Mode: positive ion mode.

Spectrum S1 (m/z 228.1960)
211.1696, 3
210.1850, 4
193.1588, 12 (C13H21O+ (loss of H2O + NH3))
175.1483, 31 (C13H19+ (loss of 2 H2O + NH3))
151.1482, 7 (C11H19+ (loss of C2H7NO2))
149.1327, 5 (C11H17+ (loss of C2H9NO2))
147.1169, 6 (C11H15+ (loss of C2H11NO2))
137.0961, 5
135.1169, 4
133.1014, 12 (C10H13+ (loss of C3H13NO2))
123.1172, 8 (C9H15+)
123.0810, 3
121.1015, 4 (C9H13+)
119.0857, 11 (C9H11+)
111.1170, 3
111.0808, 6 (C7H11O+)
109.1016, 55 (C8H13+)
107.0858, 6 (C8H11+)
105.0704, 5 (C8H9+)
99.0810, 3
97.1017, 23 (C7H13+)
97.0654, 7 (C6H9O+)
95.0860, 100 (C7H11+)
93.0704, 10 (C7H9+)
91.0549, 4 (C7H7+)
85.0652, 6 (C5H9O+)
83.0861, 40 (C6H11+)
81.0705, 43 (C6H9+)
79.0549, 3
71.0498, 4
69.0705, 18 (C5H9+)
67.0549, 32 (C5H7+)
57.0707, 3
55.0549, 22 (C4H7+)
Call: Composition C13H26NO2+; not identified further. Class: Fatty Acyls. Confidence 1.00. RT 7.5 min.

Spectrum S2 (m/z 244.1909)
212.1648, 100 (C12H22NO2+ (loss of CH4O))
184.1702, 7 (C11H22NO+ (loss of C2H4O2))
177.1282, 5 (C12H17O+ (loss of CH9NO2))
167.1428, 19 (C11H19O+ (loss of C2H7NO2))
166.1590, 20 (C11H20N+ (loss of C2H6O3))
159.1169, 8 (C12H15+ (loss of CH11NO3))
149.1324, 40 (C11H17+ (loss of C2H9NO3))
121.1012, 6 (C9H13+)
111.0804, 5 (C7H11O+)
109.1016, 7 (C8H13+)
107.0857, 7 (C8H11+)
97.0652, 6 (C6H9O+)
95.0858, 6 (C7H11+)
93.0701, 14 (C7H9+)
83.0859, 17 (C6H11+)
81.0703, 15 (C6H9+)
69.0705, 14 (C5H9+)
67.0547, 9 (C5H7+)
57.0706, 5 (C4H9+)
55.0548, 6 (C4H7+)
Call: Ion C13H26NO3+, likely [M+H]+ of C13H25NO3; structure open. Class: Fatty Acyls. Confidence 0.98. RT 7.6 min.

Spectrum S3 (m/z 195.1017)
195.1018, 75 (precursor)
180.0940, 4
179.1684, 2
177.1279, 4
177.0909, 3
177.0369, 2
167.0859, 7
165.0698, 3
163.1120, 3
154.9926, 2
153.1282, 3
153.0908, 2
151.0757, 5 (C9H11O2+ (loss of C2H4O))
149.1325, 4
149.0964, 7 (C10H13O+ (loss of CH2O2))
139.0750, 4
139.0391, 26 (C7H7O3+ (loss of C4H8))
135.1170, 9
135.0806, 4
121.1016, 5 (C9H13+ (loss of C2H2O3))
121.0647, 2
111.0815, 3
111.0445, 7 (C6H7O2+ (loss of C5H8O))
109.1011, 2
107.0861, 8 (C8H11+ (loss of C3H4O3))
93.0704, 6 (C7H9+)
89.0602, 4
83.0860, 3
83.0496, 2
81.0705, 6 (C6H9+)
79.0551, 3
67.0547, 2
57.0706, 100 (C4H9+)
Call: Ion C11H15O3+, likely [M+H]+ of C11H14O3; structure open. Confidence 0.93. RT 7.6 min.

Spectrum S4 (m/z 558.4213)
303.3361, 4
217.8840, 11
175.1333, 5 (C9H19O3+)
117.0913, 26 (C6H13O2+)
99.0808, 3
74.0971, 56
59.0498, 100 (C3H7O+)
57.0705, 5 (C4H9+)
57.0342, 8 (C3H5O+)
Call: Composition C27H60NO10+; not identified further. Class: Organooxygen compounds. Confidence 0.97. RT 7.7 min.

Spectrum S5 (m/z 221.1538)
221.1537, 100 (precursor)
216.0173, 18
206.1094, 10
203.1428, 34 (C14H19O+ (loss of H2O))
203.1065, 10
185.1318, 10
179.1432, 24 (C12H19O+ (loss of C2H2O))
177.1277, 8 (C12H17O+ (loss of C2H4O))
175.1486, 30 (C13H19+ (loss of CH2O2))
175.1125, 17 (C12H15O+ (loss of C2H6O))
163.1118, 14 (C11H15O+ (loss of C3H6O))
161.1320, 28 (C12H17+ (loss of C2H4O2))
161.0961, 24 (C11H13O+ (loss of C3H8O))
159.1171, 15 (C12H15+ (loss of C2H6O2))
151.1120, 8 (C10H15O+ (loss of C4H6O))
149.0964, 12 (C10H13O+ (loss of C4H8O))
147.1172, 17 (C11H15+ (loss of C3H6O2))
147.0807, 9 (C10H11O+ (loss of C4H10O))
143.0862, 10 (C11H11+ (loss of C3H10O2))
135.1172, 12 (C10H15+ (loss of C4H6O2))
135.0807, 13 (C9H11O+ (loss of C5H10O))
133.1011, 32 (C10H13+ (loss of C4H8O2))
133.0650, 10 (C9H9O+ (loss of C5H12O))
121.1013, 40 (C9H13+)
119.0857, 34 (C9H11+)
117.0706, 11 (C9H9+)
109.1014, 13 (C8H13+)
109.0651, 11 (C7H9O+)
107.0862, 12 (C8H11+)
105.0704, 18 (C8H9+)
95.0861, 16 (C7H11+)
93.0705, 9 (C7H9+)
91.0577, 19
81.0705, 15 (C6H9+)
73.0474, 16
69.0706, 16 (C5H9+)
Call: Composition C14H21O2+; not identified further. Confidence 0.99. RT 7.7 min.

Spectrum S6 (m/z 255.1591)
255.1610, 2 (precursor)
195.1381, 100 (C12H19O2+ (loss of C2H4O2))
193.1591, 5 (C13H21O+ (loss of CH2O3))
191.1433, 6 (C13H19O+ (loss of CH2O2 + H2O))
177.1273, 3
175.1483, 3
167.1432, 12 (C11H19O+ (loss of C3H4O3))
153.0912, 4 (C9H13O2+)
151.1482, 18 (C11H19+)
151.1121, 3
149.1327, 17 (C11H17+)
139.0755, 19 (C8H11O2+)
137.0962, 11 (C9H13O+)
135.1168, 2
135.0807, 7 (C9H11O+)
125.0964, 6 (C8H13O+)
123.1172, 4 (C9H15+)
123.0803, 2
111.0808, 5 (C7H11O+)
109.1015, 25 (C8H13+)
107.0860, 5 (C8H11+)
95.0861, 8 (C7H11+)
83.0861, 4
59.0498, 3
57.0706, 18 (C4H9+)
Call: Composition C14H23O4+; not identified further. Confidence 0.99. RT 7.7 min.

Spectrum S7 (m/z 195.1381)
195.1381, 33 (precursor)
180.0929, 4
177.1280, 6 (C12H17O+ (loss of H2O))
167.1433, 41 (C11H19O+ (loss of CO))
167.0851, 14
165.0701, 9
159.1171, 4 (C12H15+ (loss of 2 H2O))
153.0908, 13 (C9H13O2+ (loss of C3H6))
151.1483, 15 (C11H19+ (loss of CO2))
149.1327, 52 (C11H17+ (loss of CH2O2))
149.0965, 7 (C10H13O+ (loss of C2H6O))
139.0756, 25 (C8H11O2+ (loss of C4H8))
137.0960, 6 (C9H13O+ (loss of C3H6O))
135.1173, 15 (C10H15+ (loss of C2H4O2))
135.0809, 9 (C9H11O+ (loss of C3H8O))
135.0440, 3
125.0964, 28 (C8H13O+ (loss of C4H6O))
123.1168, 12 (C9H15+ (loss of C3H4O2))
121.1016, 16 (C9H13+ (loss of C3H6O2))
111.0808, 48 (C7H11O+ (loss of C5H8O))
111.0441, 4 (C6H7O2+ (loss of C6H12))
109.1016, 100 (C8H13+ (loss of C4H6O2))
107.0859, 25 (C8H11+ (loss of C4H8O2))
97.0650, 3
95.0860, 32 (C7H11+)
93.0704, 19 (C7H9+)
89.0603, 6
83.0860, 12 (C6H11+)
81.0705, 8 (C6H9+)
79.0547, 4
69.0705, 8 (C5H9+)
69.0341, 4
67.0548, 13 (C5H7+)
59.0499, 13 (C3H7O+)
57.0706, 90 (C4H9+)
57.0341, 4
Call: Composition C12H19O2+; not identified further. Confidence 1.00. RT 7.7 min.

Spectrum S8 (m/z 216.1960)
216.1959, 4 (precursor)
199.1693, 12 (C12H23O2+ (loss of NH3))
198.1854, 5 (C12H24NO+ (loss of H2O))
155.1430, 5 (C10H19O+ (loss of C2H7NO))
142.9960, 3
95.0860, 6 (C7H11+)
85.1017, 9 (C6H13+)
81.0704, 5 (C6H9+)
71.0861, 16 (C5H11+)
62.0607, 100 (C2H8NO+)
57.0706, 10 (C4H9+)
Call: Composition C12H26NO2+; not identified further. Class: Organonitrogen compounds. Confidence 1.00. RT 7.7 min.

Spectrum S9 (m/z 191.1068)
191.1062, 30 (precursor)
173.1322, 3
173.0962, 46 (C12H13O+ (loss of H2O))
168.0574, 3
167.9770, 51
163.1112, 5
158.0730, 3
154.9825, 2
154.9693, 10
149.1319, 3
149.0964, 14 (C10H13O+ (loss of C2H2O))
147.1167, 2
145.1012, 100 (C11H13+ (loss of CH2O2))
144.9615, 3
139.9823, 41
135.0805, 5 (C9H11O+ (loss of C3H4O))
133.1015, 3
131.0856, 62 (C10H11+ (loss of C2H4O2))
130.0781, 5
121.1012, 5 (C9H13+ (loss of C3H2O2))
121.0648, 3
119.0859, 4 (C9H11+ (loss of C3H4O2))
117.0700, 11 (C9H9+ (loss of C3H6O2))
116.9664, 22
109.0653, 11 (C7H9O+ (loss of C5H6O))
107.9065, 3
107.0856, 6 (C8H11+ (loss of C4H4O2))
105.0701, 15 (C8H9+ (loss of C4H6O2))
99.0443, 7 (C5H7O2+ (loss of C7H8))
98.9561, 5
93.0701, 2
91.0547, 4
80.9455, 8
69.0708, 2
57.0340, 3
Call: Composition C12H15O2+; not identified further. Confidence 1.00. RT 7.8 min.
Possible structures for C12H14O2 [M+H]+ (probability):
Ligustilide, CCCC=C1OC(=O)C2=C1CCC=C2: 14%
none of these: 86%

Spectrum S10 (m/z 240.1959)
240.1964, 13 (precursor)
223.1679, 6
222.1865, 7 (C14H24NO+ (loss of H2O))
187.1484, 10 (C14H19+ (loss of 2 H2O + NH3))
184.1332, 8 (C10H18NO2+ (loss of C4H8))
177.1631, 11
161.1323, 5 (C12H17+ (loss of C2H9NO2))
159.1188, 5
149.1317, 8
135.1166, 12 (C10H15+)
131.0862, 5 (C10H11+)
130.1592, 12
128.0706, 7
123.0812, 7 (C8H11O+)
121.1012, 31 (C9H13+)
119.0860, 7 (C9H11+)
111.0440, 10 (C6H7O2+)
109.1014, 34 (C8H13+)
107.0860, 19 (C8H11+)
97.1018, 15 (C7H13+)
97.0653, 8 (C6H9O+)
95.0860, 100 (C7H11+)
93.0704, 22 (C7H9+)
86.9246, 5
85.0655, 5 (C5H9O+)
83.0860, 14 (C6H11+)
81.0705, 65 (C6H9+)
79.0546, 15 (C6H7+)
69.0705, 13 (C5H9+)
67.0548, 38 (C5H7+)
62.0586, 4
57.0343, 9 (C3H5O+)
55.0550, 17 (C4H7+)
Call: Composition C14H26NO2+; not identified further. Confidence 0.99. RT 7.9 min.

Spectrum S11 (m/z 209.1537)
209.1535, 100 (precursor)
203.9380, 2
194.1093, 2
191.1428, 2 (C13H19O+ (loss of H2O))
186.9057, 2
181.1017, 3
173.1340, 3 (C13H17+ (loss of 2 H2O))
163.1115, 3 (C11H15O+ (loss of C2H6O))
153.0910, 18 (C9H13O2+ (loss of C4H8))
151.1114, 2 (C10H15O+ (loss of C3H6O))
149.1329, 4 (C11H17+ (loss of C2H4O2))
149.0961, 2 (C10H13O+ (loss of C3H8O))
149.0602, 3
135.1168, 2 (C10H15+ (loss of C3H6O2))
135.0806, 4 (C9H11O+ (loss of C4H10O))
125.0961, 7 (C8H13O+ (loss of C5H8O))
125.0597, 3 (C7H9O2+ (loss of C6H12))
121.1013, 4 (C9H13+ (loss of C4H8O2))
121.0650, 2 (C8H9O+ (loss of C5H12O))
117.9597, 5
111.0806, 2 (C7H11O+ (loss of C6H10O))
109.1011, 2 (C8H13+)
109.0648, 2 (C7H9O+)
107.0860, 7 (C8H11+)
105.0700, 2 (C8H9+)
97.0648, 2 (C6H9O+)
95.0857, 5 (C7H11+)
93.0702, 6 (C7H9+)
85.0654, 2 (C5H9O+)
85.0286, 2 (C4H5O2+)
83.0858, 3 (C6H11+)
83.0497, 2 (C5H7O+)
81.0702, 5 (C6H9+)
69.0705, 2 (C5H9+)
67.0546, 3 (C5H7+)
57.0706, 18 (C4H9+)
Call: Composition C13H21O2+; not identified further. Confidence 1.00. RT 8.0 min.

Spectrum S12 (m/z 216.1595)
216.1595, 97 (precursor)
171.0555, 7
160.0229, 9
151.9405, 23
142.9959, 32
133.9302, 14
118.0865, 100 (C5H12NO2+ (loss of C6H10O))
105.0446, 11
99.0808, 46 (C6H11O+)
95.0495, 11 (C6H7O+)
81.0704, 51 (C6H9+)
79.0549, 9 (C6H7+)
71.0860, 6 (C5H11+)
71.0497, 16 (C4H7O+)
69.0704, 17 (C5H9+)
62.0244, 13 (CH4NO2+)
57.0704, 30 (C4H9+)
57.0341, 13 (C3H5O+)
53.0392, 13 (C4H5+)
Call: Ion C11H22NO3+, likely [M+H]+ of C11H21NO3; structure open. Confidence 0.97. RT 8.0 min.
Possible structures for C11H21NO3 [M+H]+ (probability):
(3-ethyloxetan-3-yl)methyl N-butylcarbamate, CCCCNC(=O)OCC1(CC)COC1: 31%
none of these: 69%

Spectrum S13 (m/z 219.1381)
219.1380, 100 (precursor)
204.0945, 3
203.1423, 5
201.1637, 6
201.1277, 5 (C14H17O+ (loss of H2O))
201.0902, 3
191.1422, 4
177.1275, 5 (C12H17O+ (loss of C2H2O))
177.0910, 4 (C11H13O2+ (loss of C3H6))
175.1481, 4 (C13H19+ (loss of CO2))
173.1327, 14 (C13H17+ (loss of CH2O2))
173.0960, 6 (C12H13O+ (loss of C2H6O))
163.1115, 4 (C11H15O+ (loss of C3H4O))
163.0756, 24 (C10H11O2+ (loss of C4H8))
161.1328, 4 (C12H17+ (loss of C2H2O2))
161.0959, 2 (C11H13O+ (loss of C3H6O))
159.1174, 10 (C12H15+ (loss of C2H4O2))
159.0805, 5 (C11H11O+ (loss of C3H8O))
149.0961, 5 (C10H13O+ (loss of C4H6O))
147.1170, 4 (C11H15+ (loss of C3H4O2))
145.1014, 8 (C11H13+ (loss of C3H6O2))
135.0805, 8 (C9H11O+ (loss of C5H8O))
133.1018, 4 (C10H13+ (loss of C4H6O2))
131.0854, 9 (C10H11+ (loss of C4H8O2))
121.1013, 5 (C9H13+ (loss of C5H6O2))
121.0652, 5 (C8H9O+ (loss of C6H10O))
119.0858, 6 (C9H11+)
109.0649, 5 (C7H9O+)
107.0859, 7 (C8H11+)
105.0699, 7 (C8H9+)
93.0701, 3 (C7H9+)
83.0497, 2 (C5H7O+)
81.0705, 7 (C6H9+)
69.0704, 3 (C5H9+)
67.0549, 4 (C5H7+)
57.0706, 6 (C4H9+)
Call: Composition C14H19O2+; not identified further. Confidence 1.00. RT 8.1 min.

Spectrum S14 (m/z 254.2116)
254.2116, 88 (precursor)
226.2169, 14 (C14H28NO+ (loss of CO))
218.1911, 9 (C15H24N+ (loss of 2 H2O))
209.1899, 17 (C14H25O+ (loss of CH3NO))
208.2060, 81 (C14H26N+ (loss of CH2O2))
191.1798, 33 (C14H23+ (loss of CH5NO2))
166.1592, 21 (C11H20N+ (loss of C4H8O2))
152.1436, 42 (C10H18N+)
149.1327, 16 (C11H17+)
138.1277, 27 (C9H16N+)
135.1169, 36 (C10H15+)
125.0961, 9 (C8H13O+)
124.1123, 21 (C8H14N+)
123.1173, 16 (C9H15+)
121.1014, 46 (C9H13+)
114.0918, 14 (C6H12NO+)
111.1173, 18 (C8H15+)
111.0810, 17 (C7H11O+)
110.0968, 14 (C7H12N+)
109.1015, 63 (C8H13+)
107.0860, 25 (C8H11+)
100.0762, 18 (C5H10NO+)
97.1015, 33 (C7H13+)
97.0653, 13 (C6H9O+)
95.0860, 100 (C7H11+)
93.0704, 27 (C7H9+)
86.0608, 10 (C4H8NO+)
85.1018, 13 (C6H13+)
83.0861, 50 (C6H11+)
81.0704, 54 (C6H9+)
79.0550, 14 (C6H7+)
71.0861, 27 (C5H11+)
69.0706, 79 (C5H9+)
67.0549, 38 (C5H7+)
57.0707, 36 (C4H9+)
55.0551, 27 (C4H7+)
Call: Composition C15H28NO2+; not identified further. Confidence 0.99. RT 8.2 min.

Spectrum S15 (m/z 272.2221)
254.2113, 100 (C15H28NO2+ (loss of H2O))
226.2149, 5
209.1912, 8 (C14H25O+ (loss of CH5NO2))
208.2056, 29
191.1794, 17 (C14H23+ (loss of CH7NO3))
166.1593, 6 (C11H20N+)
152.1434, 10 (C10H18N+)
138.1282, 6 (C9H16N+)
135.1164, 13 (C10H15+)
123.1173, 11 (C9H15+)
121.1015, 11 (C9H13+)
109.1016, 18 (C8H13+)
107.0856, 9 (C8H11+)
97.1016, 12 (C7H13+)
95.0859, 27 (C7H11+)
93.0703, 10 (C7H9+)
85.1015, 7 (C6H13+)
83.0861, 15 (C6H11+)
81.0705, 19 (C6H9+)
75.0688, 5
71.0862, 7 (C5H11+)
69.0705, 18 (C5H9+)
67.0549, 13 (C5H7+)
58.0658, 6 (C3H8N+)
57.0706, 14 (C4H9+)
50.9588, 5
Call: Ion C15H30NO3+, likely [M+H]+ of C15H29NO3; structure open. Confidence 0.95. RT 8.2 min.
Possible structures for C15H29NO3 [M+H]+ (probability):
15-amino-15-oxopentadecanoic acid, NC(=O)CCCCCCCCCCCCCC(=O)O (in silico): 16%
none of these: 84%

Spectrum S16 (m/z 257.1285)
257.1278, 100 (precursor)
239.1420, 6
239.1081, 4
229.1576, 4
215.1044, 5
215.0820, 43 (C12H11N2O2+ (loss of C3H6))
211.1482, 22
211.1114, 6
201.0780, 5
200.0706, 14 (C12H10NO2+ (loss of C3H7N))
197.1322, 15
197.0967, 6 (C14H13O+ (loss of CH4N2O))
187.1123, 6 (C13H15O+ (loss of C2H2N2O))
187.0868, 26 (C11H11N2O+ (loss of C4H6O))
183.1167, 9 (C14H15+ (loss of CH2N2O2))
173.1323, 6 (C13H17+ (loss of C2N2O2))
173.0958, 6 (C12H13O+ (loss of C3H4N2O))
172.0763, 5 (C11H10NO+ (loss of C4H7NO))
171.1163, 5 (C13H15+ (loss of C2H2N2O2))
169.1011, 10 (C13H13+ (loss of C2H4N2O2))
157.1007, 4 (C12H13+)
155.0848, 4
145.1007, 5 (C11H13+)
135.0085, 3
105.0698, 3 (C8H9+)
93.0702, 4 (C7H9+)
81.0702, 5 (C6H9+)
69.0706, 3 (C5H9+)
61.9564, 3
58.0658, 24 (C3H8N+)
57.9733, 3
Call: Composition C15H17N2O2+; not identified further. Confidence 1.00. RT 8.2 min.

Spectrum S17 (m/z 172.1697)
172.1696, 100 (precursor)
148.9771, 7
130.9665, 3
130.1225, 1
125.9613, 1
116.1074, 3 (C6H14NO+ (loss of C4H8))
107.9508, 2
102.0918, 15 (C5H12NO+ (loss of C5H10))
100.0762, 1
95.0861, 1
89.9404, 2
88.0762, 30 (C4H10NO+ (loss of C6H12))
86.0606, 1
85.1018, 2 (C6H13+ (loss of C4H9NO))
83.0862, 1
81.0704, 1
74.0607, 8 (C3H8NO+ (loss of C7H14))
71.0862, 4 (C5H11+)
71.0498, 1 (C4H7O+)
69.0705, 2 (C5H9+)
57.0706, 10 (C4H9+)
Call: Ion C10H22NO+, likely [M+H]+ of C10H21NO; structure open. Class: Fatty Acyls. Confidence 1.00. RT 8.3 min.
Possible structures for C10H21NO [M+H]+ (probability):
Decanamide, CCCCCCCCCC(N)=O: 49%
none of these: 51%

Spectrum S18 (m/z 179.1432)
179.1432, 100 (precursor)
161.1328, 5 (C12H17+ (loss of H2O))
155.9750, 2
155.9336, 4
146.9614, 1
137.9229, 3
137.1326, 2
137.0963, 10 (C9H13O+ (loss of C3H6))
135.1171, 2
133.1012, 3 (C10H13+ (loss of C2H6O))
128.9508, 2
123.1168, 2
123.0807, 47 (C8H11O+ (loss of C4H8))
121.1016, 5 (C9H13+ (loss of C3H6O))
119.0857, 6 (C9H11+ (loss of C3H8O))
109.1016, 5 (C8H13+ (loss of C4H6O))
109.0651, 5 (C7H9O+ (loss of C5H10))
107.0858, 3 (C8H11+ (loss of C4H8O))
105.0702, 3 (C8H9+ (loss of C4H10O))
97.1014, 1
96.8967, 2
95.0861, 14 (C7H11+ (loss of C5H8O))
93.0702, 1
91.0547, 1
85.0653, 2
83.0861, 5 (C6H11+ (loss of C6H8O))
83.0498, 11 (C5H7O+ (loss of C7H12))
81.0705, 3 (C6H9+ (loss of C6H10O))
69.0705, 3 (C5H9+)
69.0342, 14 (C4H5O+)
67.0550, 2 (C5H7+)
59.0498, 1
57.0705, 1
57.0342, 2
55.9351, 1
55.0549, 2 (C4H7+)
Call: Ion C12H19O+, likely [M+H]+ of C12H18O; structure open. Confidence 0.95. RT 8.3 min.

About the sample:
Source given for the study: environmental samples
Mass spectrometer: Q Exactive HF
Preparation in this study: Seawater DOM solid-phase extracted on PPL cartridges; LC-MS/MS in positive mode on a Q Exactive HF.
Setting: incubation experiment E1
Extract: PPL solid-phase extraction
Method: LC-MS/MS positive mode, Q Exactive HF
Material: seawater dissolved organic matter
Data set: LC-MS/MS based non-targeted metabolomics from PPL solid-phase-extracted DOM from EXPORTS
Keywords: DOM, LC-MS/MS
Repository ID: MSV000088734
